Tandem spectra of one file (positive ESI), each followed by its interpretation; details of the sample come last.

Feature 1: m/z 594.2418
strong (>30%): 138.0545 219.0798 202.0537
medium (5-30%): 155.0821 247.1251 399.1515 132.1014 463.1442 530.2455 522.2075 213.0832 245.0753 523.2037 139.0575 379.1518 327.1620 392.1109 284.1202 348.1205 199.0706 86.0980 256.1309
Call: Fragment formulas: 463.1442 C17H27N4O9S+, 155.0821 C7H11N2O2+, 138.0545 C7H8NO2+, 132.1014 C6H14NO2+. Likely formula C23H39N5O11S ([M+H]+, ion C23H40N5O11S+). Eluted at 2.0 min.

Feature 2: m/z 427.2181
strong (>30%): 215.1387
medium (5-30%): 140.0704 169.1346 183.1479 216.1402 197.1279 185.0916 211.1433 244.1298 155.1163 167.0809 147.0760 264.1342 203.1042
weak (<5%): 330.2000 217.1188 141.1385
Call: Composition C19H31N4O7+; not identified further. Eluted at 2.4 min.
Ranked candidates for C19H32N4O8 [M+H-H2O]+: CC(C)C(NC(=O)C1CCCN1C(=O)C(NC(=O)C(N)CCC(=O)O)C(C)O)C(=O)O (in silico), p=0.17; none of these, p=0.83

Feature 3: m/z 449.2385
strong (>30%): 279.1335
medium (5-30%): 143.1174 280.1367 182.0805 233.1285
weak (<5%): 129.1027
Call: Fragments: 233.1285 C13H17N2O2+, 182.0805 C9H12NO3+, 143.1174 C7H15N2O+. Likely formula C22H32N4O6 ([M+H]+, ion C22H33N4O6+). Likely class: Polypeptides. Eluted at 2.7 min.
Ranked candidates for C22H32N4O6 [M+H]+: CCC(C)C(NC(=O)CN)C(=O)N1CCCC1C(=O)NC(Cc1ccc(O)cc1)C(=O)O (in silico), p=0.17; CC(N)C(=O)NC(C(=O)N1CCCC1C(=O)NC(Cc1ccc(O)cc1)C(=O)O)C(C)C (in silico), p=0.03; CC(C)CC(NC(=O)CN)C(=O)N1CCCC1C(=O)NC(Cc1ccc(O)cc1)C(=O)O (in silico), p=0.03; none of these, p=0.77

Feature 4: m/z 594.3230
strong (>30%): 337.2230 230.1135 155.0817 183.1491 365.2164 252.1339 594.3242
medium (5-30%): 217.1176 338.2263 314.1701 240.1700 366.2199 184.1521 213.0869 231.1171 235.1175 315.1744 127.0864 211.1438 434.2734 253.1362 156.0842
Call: Fragments: 252.1339 C12H18N3O3+, 183.1491 C10H19N2O+, 155.0817 C7H11N2O2+. Likely formula C27H43N7O8 ([M+H]+, ion C27H44N7O8+). Eluted at 2.8 min.
Ranked candidates for C27H43N7O8 [M+H]+: CCC(C)C(NC(=O)C1CCCN1C(=O)CNC(=O)C1CCCN1)C(=O)N1CCCC1C(=O)NC(CC(N)=O)C(=O)O, p=0.43; none of these, p=0.57

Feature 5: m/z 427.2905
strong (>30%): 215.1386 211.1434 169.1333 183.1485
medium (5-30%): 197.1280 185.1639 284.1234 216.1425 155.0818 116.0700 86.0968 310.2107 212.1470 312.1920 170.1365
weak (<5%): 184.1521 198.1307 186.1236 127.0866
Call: Likely formula C21H38N4O5 ([M+H]+, ion C21H39N4O5+). Likely class: Polypeptides. Eluted at 3.2 min.
Ranked candidates for C21H38N4O5 [M+H]+: CC(C)CC(NC(=O)C(N)C(C)C)C(=O)N1CCCC1C(=O)NC(C(=O)O)C(C)C, p=0.23; CCC(C)C(NC(=O)C(N)C(C)C)C(=O)N1CCCC1C(=O)NC(C(=O)O)C(C)C (in silico), p=0.09; none of these, p=0.68

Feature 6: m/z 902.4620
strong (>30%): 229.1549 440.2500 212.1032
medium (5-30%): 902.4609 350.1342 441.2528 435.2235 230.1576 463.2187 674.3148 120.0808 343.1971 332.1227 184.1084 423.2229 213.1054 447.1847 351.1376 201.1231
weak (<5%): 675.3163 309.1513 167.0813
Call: Fragment formulas: 229.1549 C11H21N2O3+, 212.1032 C9H14N3O3+, 184.1084 C8H14N3O2+, 167.0813 C8H11N2O2+, 120.0808 C8H10N+. Likely formula C42H63N9O13 ([M+H]+, ion C42H64N9O13+). Likely class: Peptidomimetics. Eluted at 3.7 min.
Ranked candidates for C42H63N9O13 [M+H]+: CCC(C)C(NC(=O)C1CCCN1C(=O)C(CC(N)=O)NC(=O)C1CCCN1C(=O)C(NC(=O)C(CC(=O)O)NC(=O)C(CO)NC(=O)C(N)Cc1ccccc1)C(C)CC)C(=O)O, p=0.14; none of these, p=0.86

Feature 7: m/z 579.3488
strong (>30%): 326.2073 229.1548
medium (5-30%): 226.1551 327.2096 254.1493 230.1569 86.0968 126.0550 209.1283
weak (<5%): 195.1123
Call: Likely formula C28H46N6O7 ([M+H]+, ion C28H47N6O7+). Likely class: Polypeptides. Eluted at 3.8 min.

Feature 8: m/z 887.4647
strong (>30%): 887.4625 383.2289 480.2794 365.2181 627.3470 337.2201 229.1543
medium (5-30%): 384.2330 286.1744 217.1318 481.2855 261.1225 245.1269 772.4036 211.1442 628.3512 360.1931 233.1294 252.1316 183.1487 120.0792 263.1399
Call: Main product ions: 263.1399 C14H19N2O3+, 233.1294 C13H17N2O2+, 211.1442 C11H19N2O2+, 183.1487 C10H19N2O+, 120.0792 C8H10N+. Likely formula C46H62N8O10 ([M+H]+, ion C46H63N8O10+). Eluted at 4.0 min.
Ranked candidates for C46H62N8O10 [M+H]+: CCC(C)C(NC(=O)C1CCCN1C(=O)CNC(=O)C1CCCN1C(=O)C(Cc1ccccc1)NC(=O)C1CCCN1C(=O)C(N)Cc1ccc(O)cc1)C(=O)N1CCCC1C(=O)O, p=0.38; CC(C)CC(NC(=O)C1CCCN1C(=O)CNC(=O)C1CCCN1C(=O)C(Cc1ccccc1)NC(=O)C1CCCN1C(=O)C(N)Cc1ccc(O)cc1)C(=O)N1CCCC1C(=O)O (in silico), p=0.03; none of these, p=0.59

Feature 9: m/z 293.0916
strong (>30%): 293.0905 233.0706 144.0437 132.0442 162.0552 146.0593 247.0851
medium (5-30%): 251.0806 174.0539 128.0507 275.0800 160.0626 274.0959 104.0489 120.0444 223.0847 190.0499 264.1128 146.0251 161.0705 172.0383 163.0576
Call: Peaks explained: 233.0706 C15H9N2O+, 144.0437 C9H6NO+. Likely formula C17H12N2O3 ([M+H]+, ion C17H13N2O3+). Eluted at 4.1 min.
Ranked candidates: O=C1CC2(O)c3ccccc3N3C(=O)c4ccccc4N1C32 as [M+H]+, p=0.18; 2-[(2,5-dioxo-1-phenylpyrrolidin-3-yl)amino]benzoic acid, O=C(O)c1ccccc1NC1CC(=O)N(c2ccccc2)C1=O as [M+H-H2O]+, p=0.07; 3-(1,2-benzoxazol-3-yl)-1-phenylpyrrolidine-2,5-dione, O=C1CC(c2noc3ccccc23)C(=O)N1c1ccccc1 as [M+H]+, p=0.04; none of these, p=0.71

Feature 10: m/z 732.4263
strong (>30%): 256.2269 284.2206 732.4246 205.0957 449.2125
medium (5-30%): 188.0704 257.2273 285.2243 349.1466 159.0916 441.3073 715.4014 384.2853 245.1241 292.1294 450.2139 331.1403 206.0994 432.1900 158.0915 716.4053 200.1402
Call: Assigned ions: 715.4014 C36H55N6O9+, 188.0704 C11H10NO2+, 159.0916 C10H11N2+. Likely formula C36H57N7O9 ([M+H]+, ion C36H58N7O9+). Likely class: Polypeptides. Eluted at 4.9 min.

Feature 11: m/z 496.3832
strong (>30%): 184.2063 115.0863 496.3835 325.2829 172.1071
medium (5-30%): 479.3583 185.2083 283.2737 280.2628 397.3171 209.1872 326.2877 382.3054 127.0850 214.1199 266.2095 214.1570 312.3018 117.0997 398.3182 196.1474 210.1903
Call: Fragment formulas: 184.2063 C12H26N+, 115.0863 C5H11N2O+. Likely formula C26H49N5O4 ([M+H]+, ion C26H50N5O4+). Likely class: Carboxylic acids and derivatives. Eluted at 5.5 min.
Ranked candidates for C26H49N5O4 [M+H]+: CCCCCCCCCCCC1CC(=O)NCC(=O)NC(CCCN)C(=O)NC(C(C)C)C(=O)N1, p=0.05; Rhodopeptin C3, CC(C)CCCCCCCCC1CC(=O)NCC(=O)NC(CCCN)C(=O)NC(C(C)C)C(=O)N1, p=0.05; none of these, p=0.90

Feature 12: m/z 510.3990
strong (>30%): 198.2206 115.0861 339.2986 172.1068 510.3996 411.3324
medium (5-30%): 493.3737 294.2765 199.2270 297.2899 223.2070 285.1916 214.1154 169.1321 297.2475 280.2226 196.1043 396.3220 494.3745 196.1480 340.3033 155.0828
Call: Assigned ions: 339.2986 C20H39N2O2+, 198.2206 C13H28N+, 115.0861 C5H11N2O+. Likely formula C27H51N5O4 ([M+H]+, ion C27H52N5O4+). Likely class: Carboxylic acids and derivatives. Eluted at 5.8 min.
Ranked candidates for C27H51N5O4 [M+H]+: Rhodopeptin C4, CCC(C)CCCCCCCCC1CC(=O)NCC(=O)NC(CCCN)C(=O)NC(C(C)C)C(=O)N1, p=0.08; CC(C)CCCCCCCCCC1CC(=O)NCC(=O)NC(CCCN)C(=O)NC(C(C)C)C(=O)N1 (in silico), p=0.03; none of these, p=0.89

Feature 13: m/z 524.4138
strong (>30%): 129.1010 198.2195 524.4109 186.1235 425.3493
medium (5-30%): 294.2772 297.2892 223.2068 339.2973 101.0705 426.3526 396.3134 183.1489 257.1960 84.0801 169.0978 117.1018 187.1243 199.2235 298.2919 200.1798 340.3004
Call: Likely formula C28H53N5O4 ([M+H]+, ion C28H54N5O4+). Likely class: Carboxylic acids and derivatives. Eluted at 5.8 min.

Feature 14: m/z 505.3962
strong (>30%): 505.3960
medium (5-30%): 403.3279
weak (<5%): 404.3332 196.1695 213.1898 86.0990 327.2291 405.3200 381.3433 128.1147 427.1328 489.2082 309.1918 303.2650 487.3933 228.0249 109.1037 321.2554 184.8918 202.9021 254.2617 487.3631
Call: Likely formula C28H54N2O4 ([M+Na]+, ion C28H54N2NaO4+). Likely class: Carboxylic acids and derivatives. This ion alone may not settle the call. Eluted at 8.4 min.

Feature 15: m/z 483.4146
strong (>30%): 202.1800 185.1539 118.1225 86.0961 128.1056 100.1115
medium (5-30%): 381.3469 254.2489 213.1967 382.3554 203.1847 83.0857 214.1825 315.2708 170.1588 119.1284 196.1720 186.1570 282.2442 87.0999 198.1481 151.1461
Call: Fragments: 202.1800 C11H24NO2+, 185.1539 C11H21O2+, 118.1225 C6H16NO+, 86.0961 C5H12N+. Likely formula C28H54N2O4 ([M+H]+, ion C28H55N2O4+). Likely class: Carboxylic acids and derivatives. Eluted at 8.4 min.

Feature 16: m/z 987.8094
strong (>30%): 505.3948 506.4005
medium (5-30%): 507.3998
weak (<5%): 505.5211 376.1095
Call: Likely formula C28H54N2O4 ([2M+Na]+, ion C56H108N4NaO8+). Likely class: Carboxylic acids and derivatives. This ion alone may not settle the call. Eluted at 8.4 min.

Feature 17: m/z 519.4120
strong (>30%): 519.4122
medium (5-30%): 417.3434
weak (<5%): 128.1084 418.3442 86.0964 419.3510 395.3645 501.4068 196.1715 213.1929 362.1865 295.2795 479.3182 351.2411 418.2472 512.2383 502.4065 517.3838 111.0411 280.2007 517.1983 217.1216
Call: Likely formula C29H56N2O4 ([M+Na]+, ion C29H56N2NaO4+). This ion alone may not settle the call. Eluted at 8.7 min.

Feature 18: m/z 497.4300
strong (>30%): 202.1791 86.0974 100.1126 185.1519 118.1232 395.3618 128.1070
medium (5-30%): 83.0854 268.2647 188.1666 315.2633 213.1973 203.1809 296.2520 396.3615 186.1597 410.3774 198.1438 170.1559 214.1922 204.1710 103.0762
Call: Fragment formulas: 202.1791 C11H24NO2+, 86.0974 C5H12N+. Likely formula C29H56N2O4 ([M+H]+, ion C29H57N2O4+). Eluted at 8.7 min.

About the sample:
Source given for the study: environmental samples
Acquired on: maXis
Preparation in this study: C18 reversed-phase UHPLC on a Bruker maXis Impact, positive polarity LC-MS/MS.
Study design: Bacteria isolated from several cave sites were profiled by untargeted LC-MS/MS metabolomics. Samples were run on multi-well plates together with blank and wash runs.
Material: bacterial isolate
Setting: cave
Project: Cave Bacteria Metabolic Profiling
Keywords: Cave Bacteria
